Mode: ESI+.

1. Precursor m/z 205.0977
115.0551 (22%)[C9H7+ (loss of C2H6N2O2)]  117.0594 (12%)  118.0654 (100%)[C8H8N+ (piece *c1c[nH]c2ccccc12)]  132.0811 (25%)[C9H10N+ (piece *Cc1c[nH]c2ccccc12)]  142.0654 (24%)[C10H8N+ (loss of CH5NO2)]
143.0729 (35%)  144.0813 (34%)[C10H10N+ (loss of CH3NO2)]  146.0605 (91%)[C9H8NO+ (loss of C2H5NO)]  159.0918 (16%)[C10H11N2+ tryptophan immonium]  170.0598 (21%)[C11H8NO+ (loss of H2O + NH3)]
Assignment: Putatively Tryptophan (C11H12N2O2, [M+H]+): NC(Cc1c[nH]c2ccccc12)C(=O)O. Retention 71 s.

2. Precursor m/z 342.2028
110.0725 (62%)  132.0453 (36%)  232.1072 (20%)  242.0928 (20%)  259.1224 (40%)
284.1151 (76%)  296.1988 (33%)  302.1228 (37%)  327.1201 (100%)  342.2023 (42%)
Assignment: No confident match or formula. Retention 86 s.

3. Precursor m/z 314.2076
84.0797 (8%)[C5H10N+]  95.0611 (9%)[C5H7N2+]  110.0718 (100%)[C5H8N3+]  111.0749 (9%)  156.0769 (39%)[C6H10N3O2+]
253.1416 (7%)[C14H21O4+ (loss of CH7N3)]  268.2025 (46%)[C14H26N3O2+ (loss of CH2O2)]  269.2030 (7%)  270.2165 (7%)[C14H28N3O2+ (loss of CO2)]  314.2079 (55%)[precursor]
Assignment: The ion is C15H28N3O4+. Estimated probability 0.99. Retention 92 s.

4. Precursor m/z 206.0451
84.9600 (8%)  105.0339 (6%)  132.0448 (93%)[C8H6NO+ (loss of C2H2O3)]  133.0484 (10%)  149.0595 (8%)
160.0393 (62%)[C9H6NO2+ (loss of CH2O2)]  161.0429 (9%)  162.0537 (9%)  178.0499 (100%)[C9H8NO3+ (loss of CO)]  206.0468 (11%)[precursor]
Assignment: xanthurenic acid, C10H7NO4, [M+H]+, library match (level 2). SMILES O=C(O)c1cc(=O)c2cccc(O)c2[nH]1 No standard was run, so an isomer is possible. (Organoheterocyclic compounds / Quinolines and derivatives). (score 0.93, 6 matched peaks). Retention 104 s.

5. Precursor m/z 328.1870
84.0447 (6%)[C4H6NO+]  95.0619 (17%)[C5H7N2+]  110.0713 (51%)[C5H8N3+]  151.0891 (6%)  156.0780 (17%)[C6H10N3O2+]
254.1647 (7%)  255.1715 (9%)[C13H23N2O3+ (loss of C2H3NO2)]  282.1808 (100%)[C14H24N3O3+ (loss of CH2O2)]  283.1837 (18%)  328.1862 (35%)[precursor]
Assignment: Level 3: related to the [M+H]+ ion of a known compound, CCCCCCCCC(=O)NC(Cc1c[nH]cn1)C(=O)O, with +O2 (+31.9898 Da). (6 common, 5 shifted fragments) That gives C15H25N3O5 ([M+H]+). Treat the relationship as a lead only. Retention 112 s.

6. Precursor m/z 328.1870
83.0617 (9%)[C4H7N2+]  110.0714 (84%)[C5H8N3+]  153.0669 (10%)[C7H9N2O2+]  156.0781 (9%)[C6H10N3O2+]  254.1635 (8%)
267.1683 (8%)[C14H23N2O3+ (loss of CH3NO2)]  282.1813 (100%)[C14H24N3O3+ (loss of CH2O2)]  283.1817 (10%)  326.1678 (8%)  328.1868 (51%)[precursor]
Assignment: Tentative composition C15H26N3O5+. Estimated probability 0.51. Retention 113 s.

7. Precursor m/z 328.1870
95.0628 (11%)  110.0714 (54%)[C5H8N3+]  156.0758 (6%)[C6H10N3O2+]  254.1611 (6%)  255.1676 (6%)
267.1787 (7%)  282.1829 (100%)[C14H24N3O3+ (loss of CH2O2)]  283.1735 (11%)  284.1980 (11%)[C14H26N3O3+ (loss of CO2)]  328.1888 (37%)[precursor]
Assignment: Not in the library, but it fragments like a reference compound (CCCCCCCCC(=O)NC(Cc1c[nH]cn1)C(=O)O) offset by +31.9898 = +O2. (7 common, 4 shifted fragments) So [M+H]+ of C15H25N3O5. The link is tentative. Retention 118 s.

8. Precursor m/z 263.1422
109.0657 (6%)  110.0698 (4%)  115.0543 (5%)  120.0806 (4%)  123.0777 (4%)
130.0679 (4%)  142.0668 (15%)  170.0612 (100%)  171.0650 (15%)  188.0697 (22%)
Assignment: Unknown. Retention 122 s.

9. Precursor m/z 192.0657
91.0542 (5%)[C7H7+]  105.0704 (4%)[C8H9+ (loss of C2HNO3)]  107.0496 (12%)[C7H7O+ (loss of C3H3NO2)]  116.0511 (7%)[C8H6N+ (loss of C2H4O3)]  118.0662 (13%)[C8H8N+ (loss of C2H2O3)]
119.0482 (4%)[C8H7O+ (loss of C2H3NO2)]  135.0452 (14%)[C8H7O2+ (loss of C2H3NO)]  144.0448 (12%)[C9H6NO+ (loss of CH4O2)]  146.0606 (100%)[C9H8NO+ (loss of CH2O2)]  162.0570 (14%)[C9H8NO2+ (loss of CH2O)]
Assignment: Likely formula C10H9NO3 ([M+H]+, ion C10H10NO3+). Class: Indoles and derivatives. Estimated probability 0.98. Retention 123 s.

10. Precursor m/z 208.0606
91.0553 (3%)[C7H7+]  116.0492 (11%)  117.0558 (3%)  134.0598 (9%)[C8H8NO+ (loss of C2H2O3)]  144.0448 (30%)[C9H6NO+ (loss of CH2O2 + H2O)]
148.0409 (4%)[C8H6NO2+ (loss of C2H4O2)]  162.0554 (100%)[C9H8NO2+ (loss of CH2O2)]  163.0589 (9%)
Assignment: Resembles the [M+H]+ spectrum of 2-oxo-1,2,3,4-tetrahydroquinoline-4-carboxylic acid (O=C1CC(C(=O)O)c2ccccc2N1, m/z 192.0655); the precursor differs by +O. 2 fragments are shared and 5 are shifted. Likely C10H9NO4, observed as [M+H]+. Reads as an extra oxygen (hydroxylated or oxidized form). The formula is firmer than the structure. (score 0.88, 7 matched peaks). Retention 128 s.

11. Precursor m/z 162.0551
89.0394 (28%)[C7H5+ (loss of C2H3NO2)]  91.0536 (5%)[C7H7+ (loss of C2HNO2)]  107.0496 (4%)[C7H7O+ (loss of C2HNO)]  116.0495 (100%)[C8H6N+ (loss of CH2O2)]  117.0564 (9%)
120.0807 (3%)  133.0530 (6%)  134.0606 (16%)[C8H8NO+ (loss of CO)]  144.0444 (46%)[C9H6NO+ (loss of H2O)]  162.0553 (45%)[precursor]
Assignment: The ion is C9H8NO2+. Class: Quinolines and derivatives. May be an in-source fragment. Estimated probability 1.00. Retention 130 s.

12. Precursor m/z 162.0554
89.0391 (31%)[C7H5+ (loss of C2H3NO2)]  106.0666 (6%)[C7H8N+ (loss of C2O2)]  107.0506 (6%)[C7H7O+ (loss of C2HNO)]  116.0495 (100%)[C8H6N+ (loss of CH2O2)]  117.0552 (6%)
133.0529 (4%)  134.0600 (26%)[C8H8NO+ (loss of CO)]  144.0450 (59%)[C9H6NO+ (loss of H2O)]  145.0489 (9%)  162.0562 (35%)[precursor]
Assignment: The ion is C9H8NO2+. Class: Quinolines and derivatives. May be an in-source fragment. Estimated probability 1.00. Retention 132 s.

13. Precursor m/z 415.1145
162.0553 (100%)[C9H8NO2+]  163.0588 (11%)  208.0611 (58%)[C10H10NO4+]  209.0647 (7%)
Assignment: The ion is C20H19N2O8+. Estimated probability 0.98. Retention 133 s.

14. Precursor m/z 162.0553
89.0392 (40%)[C7H5+ (loss of C2H3NO2)]  106.0655 (6%)[C7H8N+ (loss of C2O2)]  107.0499 (9%)[C7H7O+ (loss of C2HNO)]  116.0498 (100%)[C8H6N+ (loss of CH2O2)]  117.0547 (11%)
133.0533 (5%)  134.0598 (22%)[C8H8NO+ (loss of CO)]  144.0448 (64%)[C9H6NO+ (loss of H2O)]  145.0489 (4%)  162.0557 (35%)[precursor]
Assignment: The ion is C9H8NO2+. Class: Quinolines and derivatives. Estimated probability 1.00. Retention 135 s.

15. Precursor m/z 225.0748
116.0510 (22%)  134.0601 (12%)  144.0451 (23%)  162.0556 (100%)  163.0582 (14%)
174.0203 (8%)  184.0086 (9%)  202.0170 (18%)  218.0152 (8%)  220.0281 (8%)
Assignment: No annotation. Retention 139 s.

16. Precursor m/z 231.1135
130.0658 (22%)[C9H8N+ indolylmethyl (quinolinium)]  143.0732 (47%)  144.0799 (13%)[C10H10N+ (loss of C3H5NO2)]  146.0608 (10%)[C9H8NO+ (loss of C4H7NO)]  154.0649 (12%)[C11H8N+ (loss of C2H7NO2)]
156.0819 (11%)[C11H10N+ (loss of C2H5NO2)]  157.0881 (13%)  158.0968 (100%)[C11H12N+ (loss of C2H3NO2)]  167.0749 (11%)  168.0807 (38%)[C12H10N+ (loss of CH5NO2)]
Assignment: Level 2: Tetrahydroharman-3-carboxylic acid | C13H14N2O2 | [M+H]+ | CC1NC(C(=O)O)Cc2c1[nH]c1ccccc21. Retention 143 s.

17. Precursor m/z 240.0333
133.0520 (22%)  134.0569 (9%)  147.0327 (8%)  148.0406 (17%)[C8H6NO2+ (loss of C2H4O2S)]  161.0478 (59%)
164.0169 (100%)[C8H6NOS+ (loss of C2H4O3)]  175.0263 (8%)  176.0347 (37%)[C9H6NO3+ (loss of CH4OS)]  192.0121 (7%)[C9H6NO2S+ (loss of CH4O2)]  240.0324 (83%)[precursor]
Assignment: Likely formula C10H9NO4S ([M+H]+, ion C10H10NO4S+). Estimated probability 0.97. Retention 145 s.
Structure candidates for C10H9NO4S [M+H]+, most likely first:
- 4-hydroxy-3-methylsulfonyl-1H-quinolin-2-one, CS(=O)(=O)c1c(O)c2ccccc2[nH]c1=O 0.46
- something else 0.54

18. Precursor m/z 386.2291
83.0608 (3%)[C4H7N2+]  95.0609 (6%)[C5H7N2+]  110.0718 (74%)[C5H8N3+]  111.0750 (5%)  112.0871 (5%)[C5H10N3+]
156.0768 (38%)[C6H10N3O2+]  340.2238 (49%)[C17H30N3O4+ (loss of CH2O2)]  341.2261 (11%)  342.2353 (6%)[C17H32N3O4+ (loss of CO2)]  386.2288 (100%)[precursor]
Assignment: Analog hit: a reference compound | CCCCCC(C)NC(Cc1cnc[nH]1)C(=O)O | [M+H]+ | delta +132.0423 | +C5H8O4. (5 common, 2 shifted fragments) So [M+H]+ of C18H31N3O6. The link is tentative. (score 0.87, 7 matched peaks). Retention 153 s.

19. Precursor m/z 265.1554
70.0658 (9%)[C4H8N+]  72.0812 (81%)[C4H10N+]  73.0858 (13%)  84.0824 (13%)[C5H10N+]  91.0543 (10%)[C7H7+]
103.0548 (15%)[C8H7+]  120.0813 (100%)[C8H10N+]  123.0816 (10%)[C8H11O+]  130.0661 (12%)[C9H8N+]  166.0864 (23%)[C9H12NO2+ (loss of C5H9NO)]
Assignment: Likely formula C14H20N2O3 ([M+H]+, ion C14H21N2O3+). Estimated probability 0.97. Retention 154 s.
Structure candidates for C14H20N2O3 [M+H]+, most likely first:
- Valylphenylalanine, CC(C)C(N)C(=O)NC(Cc1ccccc1)C(=O)O 0.30
- something else 0.70

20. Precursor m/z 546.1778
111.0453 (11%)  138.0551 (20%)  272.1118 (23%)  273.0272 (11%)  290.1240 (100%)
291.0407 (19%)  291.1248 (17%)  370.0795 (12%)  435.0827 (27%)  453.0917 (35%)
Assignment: No annotation. Retention 155 s.

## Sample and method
Source: Mus musculus
Mass spectrometer: maXis
Preparation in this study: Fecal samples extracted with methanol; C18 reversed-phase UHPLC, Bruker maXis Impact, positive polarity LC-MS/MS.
Sample: extract: methanol; method: C18 RP-UHPLC, positive mode, maXis Impact; material: feces
Project: SEED Mouse Fecal
Keywords: mouse, fecal, SEED
Repository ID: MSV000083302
